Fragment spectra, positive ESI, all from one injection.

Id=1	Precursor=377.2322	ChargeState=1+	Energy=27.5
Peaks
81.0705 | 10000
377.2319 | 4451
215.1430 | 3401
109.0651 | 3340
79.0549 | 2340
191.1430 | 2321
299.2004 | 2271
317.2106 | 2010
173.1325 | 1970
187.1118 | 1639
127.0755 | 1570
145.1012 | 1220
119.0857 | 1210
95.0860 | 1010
The ion is C22H33O5+. Estimated probability 0.99.

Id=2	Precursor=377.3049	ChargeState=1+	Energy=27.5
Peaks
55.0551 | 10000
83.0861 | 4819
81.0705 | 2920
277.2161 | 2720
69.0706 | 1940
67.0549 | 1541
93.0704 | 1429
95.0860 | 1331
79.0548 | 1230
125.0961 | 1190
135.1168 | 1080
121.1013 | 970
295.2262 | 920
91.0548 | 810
Peaks explained: 277.2161 C18H29O2+, 83.0861 C6H11+, 81.0705 C6H9+, 55.0551 C4H7+. The ion is C24H41O3+. Likely class: Fatty Acyls. Estimated probability 0.99.

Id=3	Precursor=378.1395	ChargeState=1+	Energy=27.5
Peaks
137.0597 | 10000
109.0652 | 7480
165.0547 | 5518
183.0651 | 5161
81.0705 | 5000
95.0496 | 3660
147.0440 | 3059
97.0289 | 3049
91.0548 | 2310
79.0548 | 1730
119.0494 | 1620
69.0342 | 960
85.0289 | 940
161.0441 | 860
Peaks explained: 183.0651 C9H11O4+, 165.0547 C9H9O3+, 137.0597 C8H9O2+, 109.0652 C7H9O+, 95.0496 C6H7O+, 81.0705 C6H9+. Ion C15H24NO10+, likely [M+NH4]+ of C15H20O10; structure open. Estimated probability 0.99.

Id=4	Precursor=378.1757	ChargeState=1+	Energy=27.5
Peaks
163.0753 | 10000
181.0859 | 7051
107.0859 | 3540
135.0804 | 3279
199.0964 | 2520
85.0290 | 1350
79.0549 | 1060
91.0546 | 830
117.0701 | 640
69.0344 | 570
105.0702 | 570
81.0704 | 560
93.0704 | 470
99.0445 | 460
Peaks explained: 181.0859 C10H13O3+, 163.0753 C10H11O2+, 135.0804 C9H11O+, 107.0859 C8H11+. Ion C16H28NO9+, likely [M+NH4]+ of C16H24O9; structure open. Likely class: Prenol lipids. Estimated probability 0.98.

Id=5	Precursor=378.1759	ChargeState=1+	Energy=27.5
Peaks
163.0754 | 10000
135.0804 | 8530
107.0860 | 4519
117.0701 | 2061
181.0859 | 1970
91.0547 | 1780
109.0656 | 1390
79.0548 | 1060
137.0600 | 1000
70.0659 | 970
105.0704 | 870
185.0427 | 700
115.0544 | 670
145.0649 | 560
The ion is C16H28NO9+. Likely class: Prenol lipids. Estimated probability 1.00.

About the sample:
Study organism: Leonurus japonicus
Mass spectrometer: Q Exactive
Study: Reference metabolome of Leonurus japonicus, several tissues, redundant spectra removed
